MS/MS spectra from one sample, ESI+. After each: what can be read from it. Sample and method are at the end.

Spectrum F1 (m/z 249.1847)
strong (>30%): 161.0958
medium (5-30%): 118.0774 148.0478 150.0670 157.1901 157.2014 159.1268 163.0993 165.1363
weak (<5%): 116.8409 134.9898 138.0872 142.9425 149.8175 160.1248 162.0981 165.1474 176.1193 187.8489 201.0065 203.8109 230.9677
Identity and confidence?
Ion formula C16H25O2+; adduct and structure open. Possibly formed in the source. Retention time: 6.9 min.
Peak formulas, by exact mass: 118.0774: C9H10+•; 161.0958: C11H13O+

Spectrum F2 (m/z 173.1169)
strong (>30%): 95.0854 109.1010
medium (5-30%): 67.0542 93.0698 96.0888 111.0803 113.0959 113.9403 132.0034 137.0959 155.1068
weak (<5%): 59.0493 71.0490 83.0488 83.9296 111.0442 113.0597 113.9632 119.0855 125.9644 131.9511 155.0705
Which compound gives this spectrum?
Likely formula C9H16O3 ([M+H]+, ion C9H17O3+). Retention time: 6.9 min.
Peak formulas, by exact mass: 67.0542: C5H7+; 93.0698: C7H9+; 95.0854: C7H11+; 109.1010: C8H13+; 111.0803: C7H11O+; 113.0959: C7H13O+; 137.0959: C9H13O+; 155.1068: C9H15O2+

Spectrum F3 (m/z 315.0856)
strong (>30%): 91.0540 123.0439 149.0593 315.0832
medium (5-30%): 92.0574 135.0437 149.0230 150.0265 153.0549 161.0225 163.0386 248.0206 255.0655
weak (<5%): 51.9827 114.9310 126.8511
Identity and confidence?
Likely formula C17H14O6 ([M+H]+, ion C17H15O6+). Retention time: 6.9 min.
Peak formulas, by exact mass: 91.0540: C7H7+; 123.0439: C7H7O2+; 135.0437: C8H7O2+; 149.0230: C8H5O3+; 149.0593: C9H9O2+; 153.0549: C8H9O3+; 161.0225: C9H5O3+; 163.0386: C9H7O3+; 255.0655: C15H11O4+; 315.0832: C17H15O6+ (precursor)

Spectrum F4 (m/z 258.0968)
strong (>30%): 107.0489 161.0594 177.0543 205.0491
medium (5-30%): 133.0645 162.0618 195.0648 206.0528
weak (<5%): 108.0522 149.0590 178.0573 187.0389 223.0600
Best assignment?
Likely formula C11H12O6 ([M+NH4]+, ion C11H16NO6+). Retention time: 6.9 min.
Peak formulas, by exact mass: 107.0489: C7H7O+; 133.0645: C9H9O+; 161.0594: C10H9O2+; 177.0543: C10H9O3+; 187.0389: C11H7O3+; 195.0648: C10H11O4+; 205.0491: C11H9O4+
Possible structures for C11H12O6 [M+NH4]+ (probability): Eucomic acid, O=C(O)CC(O)(Cc1ccc(O)cc1)C(=O)O (0.33); something else (0.67)

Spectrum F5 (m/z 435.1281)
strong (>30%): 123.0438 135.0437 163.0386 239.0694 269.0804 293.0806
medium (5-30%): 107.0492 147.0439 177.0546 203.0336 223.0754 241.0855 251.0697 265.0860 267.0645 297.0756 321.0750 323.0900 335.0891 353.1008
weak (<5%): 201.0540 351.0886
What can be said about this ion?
Ion formula C21H23O10+; adduct and structure open. Retention time: 7.0 min.
Peak formulas, by exact mass: 107.0492: C7H7O+; 123.0438: C7H7O2+; 135.0437: C8H7O2+; 147.0439: C9H7O2+; 163.0386: C9H7O3+; 177.0546: C10H9O3+; 201.0540: C12H9O3+; 203.0336: C11H7O4+; 223.0754: C15H11O2+; 239.0694: C15H11O3+; 241.0855: C15H13O3+; 251.0697: C16H11O3+; 265.0860: C17H13O3+; 267.0645: C16H11O4+; 269.0804: C16H13O4+; 293.0806: C18H13O4+; 297.0756: C17H13O5+; 321.0750: C19H13O5+; 323.0900: C19H15O5+; 353.1008: C20H17O6+

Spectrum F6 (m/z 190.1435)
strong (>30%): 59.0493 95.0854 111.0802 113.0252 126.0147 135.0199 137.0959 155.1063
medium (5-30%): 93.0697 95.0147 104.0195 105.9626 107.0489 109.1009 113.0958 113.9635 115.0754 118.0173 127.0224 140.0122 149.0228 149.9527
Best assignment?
Ion formula C9H20NO3+; adduct and structure open. Retention time: 7.0 min.
Peak formulas, by exact mass: 59.0493: C3H7O+; 93.0697: C7H9+; 95.0854: C7H11+; 109.1009: C8H13+; 111.0802: C7H11O+; 113.0958: C7H13O+; 115.0754: C6H11O2+; 137.0959: C9H13O+; 155.1063: C9H15O2+

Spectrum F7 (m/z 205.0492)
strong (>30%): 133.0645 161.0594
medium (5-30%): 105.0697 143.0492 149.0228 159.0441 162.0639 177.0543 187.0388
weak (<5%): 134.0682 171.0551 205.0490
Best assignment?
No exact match. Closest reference: Plumbagin, CC1=CC(=O)c2c(O)cccc2C1=O ([M+H]+ 189.0546), shifted by +15.9949 (+O). 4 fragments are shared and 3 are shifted. So [M+H]+ of C11H8O4. The scaffold is a hypothesis. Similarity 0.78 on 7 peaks. Retention time: 7.0 min.
Peak formulas, by exact mass: 133.0645: C9H9O+; 143.0492: C10H7O+; 159.0441: C10H7O2+; 161.0594: C10H9O2+; 177.0543: C10H9O3+; 187.0388: C11H7O3+; 205.0490: C11H9O4+ (precursor)

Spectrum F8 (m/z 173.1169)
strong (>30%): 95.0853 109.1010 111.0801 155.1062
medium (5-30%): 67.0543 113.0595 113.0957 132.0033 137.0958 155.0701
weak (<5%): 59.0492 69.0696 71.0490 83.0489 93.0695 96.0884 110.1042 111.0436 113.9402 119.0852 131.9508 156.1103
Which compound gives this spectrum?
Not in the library, but it fragments like gamma-Decalactone (CCCCCCC1CCC(=O)O1) offset by +1.9793 = +O -CH2. (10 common, 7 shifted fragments) So [M+H]+ of C9H16O3. The formula is firmer than the structure. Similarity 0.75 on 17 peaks. Retention time: 7.1 min.
Peak formulas, by exact mass: 59.0492: C3H7O+; 67.0543: C5H7+; 69.0696: C5H9+; 71.0490: C4H7O+; 83.0489: C5H7O+; 93.0695: C7H9+; 95.0853: C7H11+; 109.1010: C8H13+; 111.0436: C6H7O2+; 111.0801: C7H11O+; 113.0595: C6H9O2+; 113.0957: C7H13O+; 119.0852: C9H11+; 137.0958: C9H13O+; 155.1062: C9H15O2+

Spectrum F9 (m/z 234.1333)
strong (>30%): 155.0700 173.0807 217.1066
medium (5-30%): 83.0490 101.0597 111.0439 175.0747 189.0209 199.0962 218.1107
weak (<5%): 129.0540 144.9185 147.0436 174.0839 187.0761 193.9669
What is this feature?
Ion formula C10H20NO5+; adduct and structure open. Retention time: 7.1 min.
Peak formulas, by exact mass: 83.0490: C5H7O+; 101.0597: C5H9O2+; 111.0439: C6H7O2+; 155.0700: C8H11O3+; 173.0807: C8H13O4+; 199.0962: C10H15O4+; 217.1066: C10H17O5+

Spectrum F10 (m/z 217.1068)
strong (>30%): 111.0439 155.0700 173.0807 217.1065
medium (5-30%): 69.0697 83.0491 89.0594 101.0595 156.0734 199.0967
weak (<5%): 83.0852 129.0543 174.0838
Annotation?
Ion formula C10H17O5+; adduct and structure open. Retention time: 7.1 min.
Peak formulas, by exact mass: 69.0697: C5H9+; 83.0491: C5H7O+; 89.0594: C4H9O2+; 101.0595: C5H9O2+; 111.0439: C6H7O2+; 155.0700: C8H11O3+; 173.0807: C8H13O4+; 199.0967: C10H15O4+; 217.1065: C10H17O5+ (precursor)

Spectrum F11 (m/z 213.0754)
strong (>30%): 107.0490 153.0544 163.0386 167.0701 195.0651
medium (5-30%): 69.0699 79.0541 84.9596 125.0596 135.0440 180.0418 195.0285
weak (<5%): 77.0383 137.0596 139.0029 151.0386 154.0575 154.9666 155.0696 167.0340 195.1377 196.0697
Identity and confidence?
Ion formula C10H13O5+; adduct and structure open. Class: Organooxygen compounds. Retention time: 7.1 min.
Peak formulas, by exact mass: 69.0699: C5H9+; 79.0541: C6H7+; 107.0490: C7H7O+; 125.0596: C7H9O2+; 135.0440: C8H7O2+; 153.0544: C8H9O3+; 163.0386: C9H7O3+; 167.0340: C8H7O4+; 167.0701: C9H11O3+; 180.0418: C9H8O4+•; 195.0651: C10H11O4+

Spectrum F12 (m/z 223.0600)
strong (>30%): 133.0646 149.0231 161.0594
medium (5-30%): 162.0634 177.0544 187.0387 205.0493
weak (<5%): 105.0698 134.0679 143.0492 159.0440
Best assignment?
Likely formula C11H10O5 ([M+H]+, ion C11H11O5+). Retention time: 7.2 min.
Peak formulas, by exact mass: 105.0698: C8H9+; 133.0646: C9H9O+; 149.0231: C8H5O3+; 159.0440: C10H7O2+; 161.0594: C10H9O2+; 177.0544: C10H9O3+; 187.0387: C11H7O3+; 205.0493: C11H9O4+
Possible structures for C11H10O5 [M+H]+ (probability): 2-Succinylbenzoate, O=C(O)CCC(=O)c1ccccc1C(=O)O (0.28); something else (0.72)

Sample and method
The study covers: Aspergillaceae sp., Meruliaceae sp.
MS platform: Q Exactive Plus
Extract: 50/50 methanol/water
Material: unwetted wood shavings
Title: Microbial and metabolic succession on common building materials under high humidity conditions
